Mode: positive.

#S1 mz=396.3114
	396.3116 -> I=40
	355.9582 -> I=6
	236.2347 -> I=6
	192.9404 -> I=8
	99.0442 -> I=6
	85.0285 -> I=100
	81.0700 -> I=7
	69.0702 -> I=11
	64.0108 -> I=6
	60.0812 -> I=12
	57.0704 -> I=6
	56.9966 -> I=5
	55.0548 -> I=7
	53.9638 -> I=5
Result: Composition C23H42NO4+; not identified further. (p = 1.00). It comes off at 4.8 min.
Assigned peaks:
  m/z 55.0548 C4H7+
  m/z 56.9966 C2HO2+
  m/z 57.0704 C4H9+
  m/z 60.0812 C3H10N+
  m/z 69.0702 C5H9+
  m/z 81.0700 C6H9+
  m/z 85.0285 C4H5O2+
  m/z 99.0442 C5H7O2+
  m/z 396.3116 precursor

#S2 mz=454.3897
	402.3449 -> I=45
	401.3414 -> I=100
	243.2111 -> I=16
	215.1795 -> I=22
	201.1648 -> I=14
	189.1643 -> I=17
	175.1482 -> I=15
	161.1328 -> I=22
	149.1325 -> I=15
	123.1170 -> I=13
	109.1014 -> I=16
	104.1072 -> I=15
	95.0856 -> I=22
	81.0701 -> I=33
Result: C27H52NO4+; most likely C27H48O4 as [M+NH4]+. No structure assigned. Likely class: Steroids and steroid derivatives. (p = 0.95). It comes off at 4.9 min.
Assigned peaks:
  m/z 81.0701 C6H9+
  m/z 95.0856 C7H11+
  m/z 109.1014 C8H13+
  m/z 123.1170 C9H15+
  m/z 149.1325 C11H17+
  m/z 161.1328 C12H17+
  m/z 175.1482 C13H19+
  m/z 189.1643 C14H21+
  m/z 201.1648 C15H21+
  m/z 215.1795 C16H23+
  m/z 243.2111 C18H27+
  m/z 401.3414 C27H45O2+

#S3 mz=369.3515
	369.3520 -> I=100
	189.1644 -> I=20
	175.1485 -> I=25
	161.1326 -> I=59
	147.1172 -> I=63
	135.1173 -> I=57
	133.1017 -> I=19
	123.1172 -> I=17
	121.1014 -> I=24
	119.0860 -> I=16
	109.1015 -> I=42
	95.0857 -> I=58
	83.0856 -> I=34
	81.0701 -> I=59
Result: Composition C27H45+; not identified further. Likely class: Steroids and steroid derivatives. (p = 1.00). It comes off at 7.7 min.
Assigned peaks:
  m/z 81.0701 C6H9+
  m/z 83.0856 C6H11+
  m/z 95.0857 C7H11+
  m/z 109.1015 C8H13+
  m/z 119.0860 C9H11+
  m/z 121.1014 C9H13+
  m/z 123.1172 C9H15+
  m/z 133.1017 C10H13+
  m/z 135.1173 C10H15+
  m/z 147.1172 C11H15+
  m/z 161.1326 C12H17+
  m/z 175.1485 C13H19+
  m/z 189.1644 C14H21+
  m/z 369.3520 precursor

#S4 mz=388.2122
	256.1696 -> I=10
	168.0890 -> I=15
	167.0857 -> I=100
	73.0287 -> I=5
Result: Composition C22H30NO5+; not identified further. (p = 0.98). It comes off at 3.3 min.
Assigned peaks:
  m/z 73.0287 C3H5O2+
  m/z 167.0857 C13H11+
  m/z 256.1696 C17H22NO+

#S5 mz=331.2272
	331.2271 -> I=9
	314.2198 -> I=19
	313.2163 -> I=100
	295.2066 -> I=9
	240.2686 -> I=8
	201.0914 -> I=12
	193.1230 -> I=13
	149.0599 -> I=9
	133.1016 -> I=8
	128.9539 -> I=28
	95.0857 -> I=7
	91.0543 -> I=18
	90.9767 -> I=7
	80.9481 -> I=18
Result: Composition C21H31O3+; not identified further. (p = 1.00). It comes off at 5.5 min.
Assigned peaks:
  m/z 91.0543 C7H7+
  m/z 95.0857 C7H11+
  m/z 133.1016 C10H13+
  m/z 149.0599 C9H9O2+
  m/z 193.1230 C12H17O2+
  m/z 201.0914 C13H13O2+
  m/z 295.2066 C21H27O+
  m/z 313.2163 C21H29O2+
  m/z 331.2271 precursor

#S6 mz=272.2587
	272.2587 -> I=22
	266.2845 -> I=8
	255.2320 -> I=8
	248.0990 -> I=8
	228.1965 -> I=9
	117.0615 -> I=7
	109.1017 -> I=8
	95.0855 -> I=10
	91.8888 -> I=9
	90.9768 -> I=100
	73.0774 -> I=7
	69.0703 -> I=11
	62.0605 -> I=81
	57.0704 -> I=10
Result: [M+H]+ of NAE 14:0, C16H33NO2 (rule-based lipid annotation). It comes off at 5.5 min.
Assigned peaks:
  m/z 57.0704 C4H9+
  m/z 62.0605 C2H8NO+
  m/z 69.0703 C5H9+
  m/z 95.0855 C7H11+
  m/z 109.1017 C8H13+
  m/z 228.1965 C13H26NO2+
  m/z 255.2320 C16H31O2+
  m/z 272.2587 precursor

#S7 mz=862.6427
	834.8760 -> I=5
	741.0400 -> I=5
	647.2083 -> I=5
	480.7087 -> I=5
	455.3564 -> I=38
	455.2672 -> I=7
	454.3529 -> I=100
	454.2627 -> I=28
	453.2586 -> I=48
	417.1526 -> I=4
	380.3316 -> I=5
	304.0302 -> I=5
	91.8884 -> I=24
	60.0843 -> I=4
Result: Unassigned. It comes off at 4.3 min.

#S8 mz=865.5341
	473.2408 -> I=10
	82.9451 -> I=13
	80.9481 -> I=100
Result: Not annotated. It comes off at 4.9 min.

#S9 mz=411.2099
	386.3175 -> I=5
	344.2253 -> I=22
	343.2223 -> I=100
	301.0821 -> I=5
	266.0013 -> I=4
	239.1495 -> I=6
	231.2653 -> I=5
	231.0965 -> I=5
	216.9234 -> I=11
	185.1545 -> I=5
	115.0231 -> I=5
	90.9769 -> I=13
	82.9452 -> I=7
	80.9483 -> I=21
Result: Not annotated. It comes off at 5.6 min.

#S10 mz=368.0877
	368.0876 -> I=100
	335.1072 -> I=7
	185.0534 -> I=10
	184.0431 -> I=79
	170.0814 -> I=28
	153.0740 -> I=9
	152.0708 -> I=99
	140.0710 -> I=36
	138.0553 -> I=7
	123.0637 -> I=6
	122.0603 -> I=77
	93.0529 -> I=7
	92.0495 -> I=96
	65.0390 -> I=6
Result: Neutral formula C16H15F2N3O3S ([M+H]+); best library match Pantoprazole sulfide, SMILES COc1ccnc(CSc2nc3cc(OC(F)F)ccc3[nH]2)c1OC. It comes off at 3.3 min.
Assigned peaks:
  m/z 92.0495 C6H6N+
  m/z 122.0603 C7H8NO+
  m/z 138.0553 C7H8NO2+ from *c1nccc(OC)c1OC
  m/z 152.0708 C8H10NO2+ from *Cc1nccc(OC)c1OC
  m/z 184.0431 C8H10NO2S+ from *SCc1nccc(OC)c1OC
  m/z 185.0534 C8H7F2N2O+ from *c1nc2cc(OC(F)F)ccc2[nH]1
  m/z 368.0876 precursor

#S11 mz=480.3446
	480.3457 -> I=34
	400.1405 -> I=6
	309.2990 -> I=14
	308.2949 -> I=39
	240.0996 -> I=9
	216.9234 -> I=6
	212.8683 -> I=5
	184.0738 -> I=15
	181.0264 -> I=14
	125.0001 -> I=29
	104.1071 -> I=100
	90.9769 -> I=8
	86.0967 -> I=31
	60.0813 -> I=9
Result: C24H51NO6P+; most likely C24H50NO6P as [M+H]+. No structure assigned. (p = 0.89). It comes off at 5.4 min.
Assigned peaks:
  m/z 60.0813 C3H10N+
  m/z 86.0967 C5H12N+
  m/z 104.1071 C5H14NO+
  m/z 125.0001 C2H6O4P+
  m/z 181.0264 C5H10O5P+
  m/z 184.0738 C5H15NO4P+
  m/z 240.0996 C8H19NO5P+
  m/z 308.2949 C20H38NO+
  m/z 480.3457 precursor

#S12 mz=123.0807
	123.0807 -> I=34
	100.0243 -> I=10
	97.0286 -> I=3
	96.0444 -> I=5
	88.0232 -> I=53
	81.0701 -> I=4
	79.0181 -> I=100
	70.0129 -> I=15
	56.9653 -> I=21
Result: C8H11O+; most likely C8H10O as [M+H]+. No structure assigned. (p = 0.99). It comes off at 3.4 min.
Assigned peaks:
  m/z 79.0181 C5H3O+
  m/z 123.0807 precursor

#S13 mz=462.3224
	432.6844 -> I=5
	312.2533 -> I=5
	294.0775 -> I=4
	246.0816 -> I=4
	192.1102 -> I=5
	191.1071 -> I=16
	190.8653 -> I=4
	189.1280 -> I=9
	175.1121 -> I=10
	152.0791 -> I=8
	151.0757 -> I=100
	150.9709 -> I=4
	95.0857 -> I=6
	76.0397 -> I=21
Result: C27H44NO5+; most likely C27H43NO5 as [M+H]+. No structure assigned. (p = 0.97). It comes off at 5.6 min.
Assigned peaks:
  m/z 76.0397 C2H6NO2+
  m/z 95.0857 C7H11+
  m/z 151.0757 C9H11O2+
  m/z 175.1121 C12H15O+
  m/z 189.1280 C13H17O+
  m/z 191.1071 C12H15O2+
  m/z 312.2533 C18H34NO3+
Structure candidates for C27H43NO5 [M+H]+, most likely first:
  Cc1c(O)cc2c(c1C)OC(C)(CCCC(C)CCCC(C)CCC(=O)NCC(=O)O)CC2 (in silico) (0.20)
  other (0.80)

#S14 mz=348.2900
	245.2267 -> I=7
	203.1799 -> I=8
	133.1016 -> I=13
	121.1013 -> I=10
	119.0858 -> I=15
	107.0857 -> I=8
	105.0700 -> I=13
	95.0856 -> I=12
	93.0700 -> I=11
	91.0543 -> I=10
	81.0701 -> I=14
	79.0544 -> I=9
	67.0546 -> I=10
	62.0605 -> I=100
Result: Level 3: NAE 20:4 | C22H37NO2 | [M+H]+. It comes off at 5.9 min.
Assigned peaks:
  m/z 62.0605 C2H8NO+
  m/z 67.0546 C5H7+
  m/z 79.0544 C6H7+
  m/z 81.0701 C6H9+
  m/z 91.0543 C7H7+
  m/z 93.0700 C7H9+
  m/z 95.0856 C7H11+
  m/z 105.0700 C8H9+
  m/z 107.0857 C8H11+
  m/z 119.0858 C9H11+
  m/z 121.1013 C9H13+
  m/z 133.1016 C10H13+
  m/z 203.1799 C15H23+
  m/z 245.2267 C18H29+

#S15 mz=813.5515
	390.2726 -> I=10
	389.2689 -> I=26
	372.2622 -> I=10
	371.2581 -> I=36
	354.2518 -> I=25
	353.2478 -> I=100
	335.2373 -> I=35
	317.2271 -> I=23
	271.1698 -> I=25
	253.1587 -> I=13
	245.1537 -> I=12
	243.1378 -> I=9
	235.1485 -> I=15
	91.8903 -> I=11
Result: Composition C48H77O10+; not identified further. Likely class: Steroids and steroid derivatives. (p = 1.00). It comes off at 4.0 min.
Assigned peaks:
  m/z 235.1485 C18H19+
  m/z 243.1378 C16H19O2+
  m/z 245.1537 C16H21O2+
  m/z 253.1587 C18H21O+
  m/z 271.1698 C18H23O2+
  m/z 317.2271 C24H29+
  m/z 335.2373 C24H31O+
  m/z 353.2478 C24H33O2+
  m/z 371.2581 C24H35O3+
  m/z 389.2689 C24H37O4+
Structure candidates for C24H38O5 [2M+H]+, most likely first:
  3-alpha-7-beta-12-keto, CC(CCC(=O)O)C1CCC2C3C(O)CC4CC(O)CCC4(C)C3CC(=O)C12C (0.30)
  other (0.70)

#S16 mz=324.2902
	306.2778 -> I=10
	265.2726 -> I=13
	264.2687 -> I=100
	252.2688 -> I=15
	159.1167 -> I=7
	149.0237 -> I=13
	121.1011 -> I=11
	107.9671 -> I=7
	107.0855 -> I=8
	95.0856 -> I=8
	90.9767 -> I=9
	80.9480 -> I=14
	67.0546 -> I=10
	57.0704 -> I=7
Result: Composition C20H38NO2+; not identified further. (p = 1.00). It comes off at 5.8 min.
Assigned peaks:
  m/z 57.0704 C4H9+
  m/z 67.0546 C5H7+
  m/z 95.0856 C7H11+
  m/z 107.0855 C8H11+
  m/z 121.1011 C9H13+
  m/z 159.1167 C12H15+
  m/z 252.2688 C17H34N+
  m/z 264.2687 C18H34N+

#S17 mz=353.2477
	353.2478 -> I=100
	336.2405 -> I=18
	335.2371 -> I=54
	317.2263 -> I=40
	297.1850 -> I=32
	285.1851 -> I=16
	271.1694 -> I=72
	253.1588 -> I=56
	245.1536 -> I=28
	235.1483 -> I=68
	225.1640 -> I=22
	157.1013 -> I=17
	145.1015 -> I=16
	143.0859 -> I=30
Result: Composition C24H33O2+; not identified further. Likely class: Steroids and steroid derivatives. (p = 0.99). It comes off at 4.0 min.
Assigned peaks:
  m/z 143.0859 C11H11+
  m/z 145.1015 C11H13+
  m/z 157.1013 C12H13+
  m/z 225.1640 C17H21+
  m/z 235.1483 C18H19+
  m/z 245.1536 C16H21O2+
  m/z 253.1588 C18H21O+
  m/z 271.1694 C18H23O2+
  m/z 285.1851 C19H25O2+
  m/z 297.1850 C20H25O2+
  m/z 317.2263 C24H29+
  m/z 335.2371 C24H31O+
  m/z 353.2478 precursor

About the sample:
Sample origin: Homo sapiens
Acquired on: Q Exactive
Preparation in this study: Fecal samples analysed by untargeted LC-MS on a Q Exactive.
Material: feces
Clinical group: inflammatory bowel disease
Project: IBD Stool Samples Metabolomics
Tags: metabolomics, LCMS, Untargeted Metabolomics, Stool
